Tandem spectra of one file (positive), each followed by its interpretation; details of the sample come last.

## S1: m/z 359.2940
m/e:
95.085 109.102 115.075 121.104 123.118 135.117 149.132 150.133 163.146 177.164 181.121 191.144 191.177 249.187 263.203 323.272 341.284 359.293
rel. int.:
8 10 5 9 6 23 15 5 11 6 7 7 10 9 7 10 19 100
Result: Ion formula C24H39O2+; adduct and structure open. Retention 363 s.
Annotated peaks: m/z 359.293 C24H39O2+ (precursor) | m/z 341.284 C24H37O+ (loss of H2O) | m/z 323.272 C24H35+ (loss of 2 H2O) | m/z 263.203 C17H27O2+ (loss of C7H12) | m/z 249.187 C16H25O2+ (loss of C8H14) | m/z 191.144 C13H19O+ (loss of C11H20O) | m/z 181.121 C11H17O2+ (loss of C13H22) | m/z 177.164 C13H21+ (loss of C11H18O2) | m/z 149.132 C11H17+ | m/z 135.117 C10H15+ | m/z 123.118 C9H15+ | m/z 115.075 C6H11O2+ | m/z 109.102 C8H13+ | m/z 95.085 C7H11+

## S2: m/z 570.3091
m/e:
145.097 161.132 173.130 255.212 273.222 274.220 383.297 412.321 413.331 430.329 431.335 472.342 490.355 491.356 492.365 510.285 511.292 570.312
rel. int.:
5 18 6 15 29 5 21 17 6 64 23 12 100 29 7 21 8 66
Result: Likely formula C29H47NO8S ([M+H]+, ion C29H48NO8S+). Class: Steroids and steroid derivatives. Retention 245 s.
Annotated peaks: m/z 570.312 C29H48NO8S+ (precursor) | m/z 510.285 C27H44NO6S+ (loss of C2H4O2) | m/z 490.355 C29H48NO5+ (loss of SO3) | m/z 472.342 C29H46NO4+ (loss of H2O4S) | m/z 274.220 C15H32NOS+ | m/z 273.222 C19H29O+ | m/z 161.132 C12H17+

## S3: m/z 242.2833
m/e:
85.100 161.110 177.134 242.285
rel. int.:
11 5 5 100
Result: Ion formula C16H36N+; adduct and structure open. Class: Organonitrogen compounds. Retention 551 s.
Annotated peaks: m/z 242.285 C16H36N+ (precursor) | m/z 85.100 C6H13+ (loss of C10H23N)

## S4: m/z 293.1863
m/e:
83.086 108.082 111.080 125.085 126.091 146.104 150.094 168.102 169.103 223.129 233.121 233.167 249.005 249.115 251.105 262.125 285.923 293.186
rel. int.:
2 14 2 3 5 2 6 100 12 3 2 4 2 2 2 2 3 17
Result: Ion formula C16H25N2O3+; adduct and structure open. Retention 217 s.
Annotated peaks: m/z 293.186 C16H25N2O3+ (precursor) | m/z 168.102 C9H14NO2+ (loss of C7H11NO) | m/z 126.091 C7H12NO+ (loss of C9H13NO2) | m/z 108.082 C7H10N+ (loss of C9H15NO3)

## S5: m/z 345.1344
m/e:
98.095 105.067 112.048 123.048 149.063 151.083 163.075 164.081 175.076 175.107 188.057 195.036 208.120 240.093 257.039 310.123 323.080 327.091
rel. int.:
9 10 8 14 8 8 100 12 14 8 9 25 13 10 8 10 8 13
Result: Ion formula C19H21O6+; adduct and structure open. Retention 199 s.
Annotated peaks: m/z 175.076 C11H11O2+ (loss of C8H10O4) | m/z 163.075 C10H11O2+ (loss of C9H10O4)

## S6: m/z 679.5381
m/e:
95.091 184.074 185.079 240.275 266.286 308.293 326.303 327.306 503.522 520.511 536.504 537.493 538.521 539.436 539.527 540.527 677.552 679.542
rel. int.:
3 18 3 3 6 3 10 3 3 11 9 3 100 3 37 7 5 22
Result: Ion formula C36H76N2O7P+; adduct and structure open. Class: Organic phosphoric acids and derivatives. Retention 415 s.
Annotated peaks: m/z 679.542 C36H76N2O7P+ (precursor) | m/z 538.521 C34H68NO3+ (loss of C2H8NO4P) | m/z 536.504 C34H66NO3+ (loss of C2H10NO4P) | m/z 520.511 C34H66NO2+ (loss of C2H10NO5P) | m/z 326.303 C20H40NO2+ | m/z 266.286 C18H36N+ | m/z 184.074 C5H15NO4P+

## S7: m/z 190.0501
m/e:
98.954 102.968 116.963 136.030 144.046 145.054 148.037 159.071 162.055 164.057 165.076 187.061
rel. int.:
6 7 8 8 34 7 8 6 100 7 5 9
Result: Likely formula C10H7NO3 ([M+H]+, ion C10H8NO3+). Retention 90 s.
Annotated peaks: m/z 162.055 C9H8NO2+ (loss of CO)
Possible structures for C10H7NO3 [M+H]+ (probability): Kynurenic acid, O=C(O)c1cc(=O)c2ccccc2[nH]1, p=0.09 | 8-hydroxy-2-quinolinecarboxylic acid, O=C(O)c1ccc2cccc(O)c2n1, p=0.06 | not listed, p=0.85

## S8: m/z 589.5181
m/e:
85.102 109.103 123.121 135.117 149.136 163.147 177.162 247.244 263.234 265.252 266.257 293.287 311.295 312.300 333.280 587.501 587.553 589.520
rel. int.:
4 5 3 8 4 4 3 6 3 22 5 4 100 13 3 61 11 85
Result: Likely formula C36H70O4 ([M+Na]+, ion C36H70NaO4+). This ion alone may not settle the call. Retention 566 s.
Annotated peaks: m/z 589.520 C36H70NaO4+ (precursor) | m/z 311.295 C20H39O2+ | m/z 247.244 C18H31+ | m/z 135.117 C10H15+

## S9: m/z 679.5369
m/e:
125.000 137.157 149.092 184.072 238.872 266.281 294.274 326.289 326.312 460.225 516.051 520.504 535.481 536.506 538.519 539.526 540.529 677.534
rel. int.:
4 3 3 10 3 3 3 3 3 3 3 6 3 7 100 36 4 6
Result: Ion formula C36H76N2O7P+; adduct and structure open. Retention 387 s.
Annotated peaks: m/z 538.519 C34H68NO3+ (loss of C2H8NO4P) | m/z 536.506 C34H66NO3+ (loss of C2H10NO4P) | m/z 184.072 C5H15NO4P+

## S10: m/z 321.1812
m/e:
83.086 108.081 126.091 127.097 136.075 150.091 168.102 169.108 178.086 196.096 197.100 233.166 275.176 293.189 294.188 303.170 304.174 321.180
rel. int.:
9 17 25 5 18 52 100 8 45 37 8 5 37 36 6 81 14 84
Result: Ion formula C17H25N2O4+; adduct and structure open. Retention 202 s.
Annotated peaks: m/z 321.180 C17H25N2O4+ (precursor) | m/z 303.170 C17H23N2O3+ (loss of H2O) | m/z 275.176 C16H23N2O2+ (loss of CH2O2) | m/z 233.166 C14H21N2O+ (loss of C3H4O3) | m/z 196.096 C10H14NO3+ (loss of C7H11NO) | m/z 178.086 C10H12NO2+ (loss of C7H13NO2) | m/z 168.102 C9H14NO2+ (loss of C8H11NO2) | m/z 150.091 C9H12NO+ (loss of C8H13NO3) | m/z 136.075 C8H10NO+ (loss of C9H15NO3) | m/z 126.091 C7H12NO+ (loss of C10H13NO3) | m/z 108.081 C7H10N+ | m/z 83.086 C6H11+

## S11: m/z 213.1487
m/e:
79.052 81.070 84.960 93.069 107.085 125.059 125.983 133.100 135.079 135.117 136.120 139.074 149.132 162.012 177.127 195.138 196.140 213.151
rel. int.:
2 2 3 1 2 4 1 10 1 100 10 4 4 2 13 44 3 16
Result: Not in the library, but it fragments like gamma-Decalactone (CCCCCCC1CCC(=O)O1) offset by +42.0106 = +C2H2O. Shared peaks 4, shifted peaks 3. That gives C12H20O3 ([M+H]+). The formula is firmer than the structure. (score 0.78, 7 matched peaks). Retention 148 s.
Annotated peaks: m/z 213.151 C12H21O3+ (precursor) | m/z 195.138 C12H19O2+ (loss of H2O) | m/z 177.127 C12H17O+ (loss of 2 H2O) | m/z 139.074 C8H11O2+ (loss of C4H10O) | m/z 135.117 C10H15+ (loss of C2H6O3) | m/z 107.085 C8H11+ (loss of C4H10O3) | m/z 93.069 C7H9+ (loss of C5H12O3)

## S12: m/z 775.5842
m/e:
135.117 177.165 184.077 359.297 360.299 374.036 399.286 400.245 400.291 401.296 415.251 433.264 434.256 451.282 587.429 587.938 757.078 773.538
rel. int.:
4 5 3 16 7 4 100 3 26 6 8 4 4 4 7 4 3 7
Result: Ion formula C48H80NaO6+; adduct and structure open. Retention 369 s.
Annotated peaks: m/z 359.297 C24H39O2+ | m/z 177.165 C13H21+ | m/z 135.117 C10H15+

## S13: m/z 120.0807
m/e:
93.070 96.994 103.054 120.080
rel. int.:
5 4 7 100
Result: Ion formula C8H10N+; adduct and structure open. Retention 32 s.
Annotated peaks: m/z 120.080 C8H10N+ (precursor) | m/z 103.054 C8H7+ (loss of NH3) | m/z 93.070 C7H9+ (loss of HCN)

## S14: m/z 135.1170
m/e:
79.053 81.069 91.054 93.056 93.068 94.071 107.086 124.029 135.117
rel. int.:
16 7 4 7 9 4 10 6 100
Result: Ion formula C10H15+; adduct and structure open. May be an in-source fragment. Retention 148 s.
Annotated peaks: m/z 135.117 C10H15+ (precursor) | m/z 107.086 C8H11+ (loss of C2H4) | m/z 91.054 C7H7+ (loss of C3H8) | m/z 81.069 C6H9+ (loss of C4H6) | m/z 79.053 C6H7+ (loss of C4H8)

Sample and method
Source: Homo sapiens
MS platform: impact
Preparation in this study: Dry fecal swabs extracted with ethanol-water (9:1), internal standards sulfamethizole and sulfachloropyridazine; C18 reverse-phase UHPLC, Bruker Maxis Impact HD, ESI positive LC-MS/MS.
Time: day 24
Extract: ethanol-water (9:1)
Material: feces
Method: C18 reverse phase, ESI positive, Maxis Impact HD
Clinical group: healthy
Data set: Malawi Legume Study
